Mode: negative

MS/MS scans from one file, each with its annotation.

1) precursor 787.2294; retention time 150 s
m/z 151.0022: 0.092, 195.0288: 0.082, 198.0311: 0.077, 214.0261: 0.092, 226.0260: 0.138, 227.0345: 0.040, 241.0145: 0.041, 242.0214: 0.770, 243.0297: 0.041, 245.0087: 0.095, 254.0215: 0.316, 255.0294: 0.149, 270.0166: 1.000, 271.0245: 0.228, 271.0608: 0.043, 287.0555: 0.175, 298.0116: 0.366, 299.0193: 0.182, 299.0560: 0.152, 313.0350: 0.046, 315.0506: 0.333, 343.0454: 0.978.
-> Troxerutin, CC1OC(OCC2OC(Oc3c(-c4ccc(OCCO)c(OCCO)c4)oc4cc(OCCO)cc(O)c4c3=O)C(O)C(O)C2O)C(O)C(O)C1O or a close isomer (C33H42O19, [M+HCOO]-). Class: Flavonoids. Estimated probability 1.00.
Possible structures for C33H42O19 [M+HCOO]- (probability): Troxerutin, CC1OC(OCC2OC(Oc3c(-c4ccc(OCCO)c(OCCO)c4)oc4cc(OCCO)cc(O)c4c3=O)C(O)C(O)C2O)C(O)C(O)C1O, p=0.12 | something else, p=0.88

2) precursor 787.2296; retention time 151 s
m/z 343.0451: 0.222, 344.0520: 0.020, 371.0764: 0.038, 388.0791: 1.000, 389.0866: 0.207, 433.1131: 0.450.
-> Troxerutin, CC1OC(OCC2OC(Oc3c(-c4ccc(OCCO)c(OCCO)c4)oc4cc(OCCO)cc(O)c4c3=O)C(O)C(O)C2O)C(O)C(O)C1O or a close isomer (C33H42O19, [M+HCOO]-). Estimated probability 0.99.
Possible structures for C33H42O19 [M+HCOO]- (probability): Troxerutin, CC1OC(OCC2OC(Oc3c(-c4ccc(OCCO)c(OCCO)c4)oc4cc(OCCO)cc(O)c4c3=O)C(O)C(O)C2O)C(O)C(O)C1O, p=0.43 | CC1OC(OCC2OC(Oc3c(-c4ccc(OCCO)c(O)c4)oc4cc(OCCO)cc(OCCO)c4c3=O)C(O)C(O)C2O)C(O)C(O)C1O, p=0.24 | CC1OC(OCC2OC(Oc3c(-c4ccc(OCCO)c(OCCO)c4)oc4cc(O)cc(OCCO)c4c3=O)C(O)C(O)C2O)C(O)C(O)C1O, p=0.17 | CC1OC(OCC2OC(Oc3c(-c4ccc(O)c(OCCO)c4)oc4cc(OCCO)cc(OCCO)c4c3=O)C(O)C(O)C2O)C(O)C(O)C1O, p=0.09 | CC1OC(OC2C(CO)OC(Oc3c(-c4ccc(OCCO)c(OCCO)c4)oc4cc(OCCO)cc(O)c4c3=O)C(O)C2O)C(O)C(O)C1O, p=0.04 | something else, p=0.03

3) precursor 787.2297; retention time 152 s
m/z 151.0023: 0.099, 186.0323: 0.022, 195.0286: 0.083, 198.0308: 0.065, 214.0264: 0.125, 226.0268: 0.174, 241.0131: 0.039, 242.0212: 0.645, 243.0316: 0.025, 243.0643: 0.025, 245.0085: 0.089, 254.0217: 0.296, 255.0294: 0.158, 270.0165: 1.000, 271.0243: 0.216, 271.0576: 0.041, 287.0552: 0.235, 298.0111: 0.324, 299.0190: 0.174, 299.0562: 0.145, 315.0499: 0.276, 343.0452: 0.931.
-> Troxerutin, CC1OC(OCC2OC(Oc3c(-c4ccc(OCCO)c(OCCO)c4)oc4cc(OCCO)cc(O)c4c3=O)C(O)C(O)C2O)C(O)C(O)C1O or a close isomer (C33H42O19, [M+HCOO]-). Class: Flavonoids. Estimated probability 1.00.
Possible structures for C33H42O19 [M+HCOO]- (probability): Troxerutin, CC1OC(OCC2OC(Oc3c(-c4ccc(OCCO)c(OCCO)c4)oc4cc(OCCO)cc(O)c4c3=O)C(O)C(O)C2O)C(O)C(O)C1O, p=0.12 | something else, p=0.88

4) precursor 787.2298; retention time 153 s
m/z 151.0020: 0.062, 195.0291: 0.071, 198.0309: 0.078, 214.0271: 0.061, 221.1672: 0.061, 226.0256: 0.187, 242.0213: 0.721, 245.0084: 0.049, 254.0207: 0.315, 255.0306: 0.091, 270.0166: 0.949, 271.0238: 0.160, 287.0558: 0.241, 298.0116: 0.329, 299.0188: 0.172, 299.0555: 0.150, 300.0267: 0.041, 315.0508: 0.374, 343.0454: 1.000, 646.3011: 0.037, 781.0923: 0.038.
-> Troxerutin, CC1OC(OCC2OC(Oc3c(-c4ccc(OCCO)c(OCCO)c4)oc4cc(OCCO)cc(O)c4c3=O)C(O)C(O)C2O)C(O)C(O)C1O or a close isomer (C33H42O19, [M+HCOO]-). Estimated probability 1.00.
Possible structures for C33H42O19 [M+HCOO]- (probability): Troxerutin, CC1OC(OCC2OC(Oc3c(-c4ccc(OCCO)c(OCCO)c4)oc4cc(OCCO)cc(O)c4c3=O)C(O)C(O)C2O)C(O)C(O)C1O, p=0.12 | something else, p=0.88

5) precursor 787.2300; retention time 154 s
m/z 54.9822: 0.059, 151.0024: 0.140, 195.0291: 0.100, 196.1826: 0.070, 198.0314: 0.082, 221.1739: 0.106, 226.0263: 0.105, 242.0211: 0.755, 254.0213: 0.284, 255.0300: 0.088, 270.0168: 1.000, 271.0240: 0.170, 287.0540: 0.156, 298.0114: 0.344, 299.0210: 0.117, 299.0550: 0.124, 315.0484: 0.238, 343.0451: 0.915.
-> Troxerutin, CC1OC(OCC2OC(Oc3c(-c4ccc(OCCO)c(OCCO)c4)oc4cc(OCCO)cc(O)c4c3=O)C(O)C(O)C2O)C(O)C(O)C1O or a close isomer (C33H42O19, [M+HCOO]-). Estimated probability 1.00.
Possible structures for C33H42O19 [M+HCOO]- (probability): Troxerutin, CC1OC(OCC2OC(Oc3c(-c4ccc(OCCO)c(OCCO)c4)oc4cc(OCCO)cc(O)c4c3=O)C(O)C(O)C2O)C(O)C(O)C1O, p=0.12 | something else, p=0.88

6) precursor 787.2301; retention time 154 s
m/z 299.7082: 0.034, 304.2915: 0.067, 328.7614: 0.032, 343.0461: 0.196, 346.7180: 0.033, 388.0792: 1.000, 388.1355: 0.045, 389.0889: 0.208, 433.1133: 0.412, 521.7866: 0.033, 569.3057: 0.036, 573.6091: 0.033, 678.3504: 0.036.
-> Troxerutin, CC1OC(OCC2OC(Oc3c(-c4ccc(OCCO)c(OCCO)c4)oc4cc(OCCO)cc(O)c4c3=O)C(O)C(O)C2O)C(O)C(O)C1O or a close isomer (C33H42O19, [M+HCOO]-). Estimated probability 0.98.
Possible structures for C33H42O19 [M+HCOO]- (probability): Troxerutin, CC1OC(OCC2OC(Oc3c(-c4ccc(OCCO)c(OCCO)c4)oc4cc(OCCO)cc(O)c4c3=O)C(O)C(O)C2O)C(O)C(O)C1O, p=0.43 | CC1OC(OCC2OC(Oc3c(-c4ccc(OCCO)c(O)c4)oc4cc(OCCO)cc(OCCO)c4c3=O)C(O)C(O)C2O)C(O)C(O)C1O, p=0.24 | CC1OC(OCC2OC(Oc3c(-c4ccc(OCCO)c(OCCO)c4)oc4cc(O)cc(OCCO)c4c3=O)C(O)C(O)C2O)C(O)C(O)C1O, p=0.17 | CC1OC(OCC2OC(Oc3c(-c4ccc(O)c(OCCO)c4)oc4cc(OCCO)cc(OCCO)c4c3=O)C(O)C(O)C2O)C(O)C(O)C1O, p=0.09 | CC1OC(OC2C(CO)OC(Oc3c(-c4ccc(OCCO)c(OCCO)c4)oc4cc(OCCO)cc(O)c4c3=O)C(O)C2O)C(O)C(O)C1O, p=0.04 | something else, p=0.03
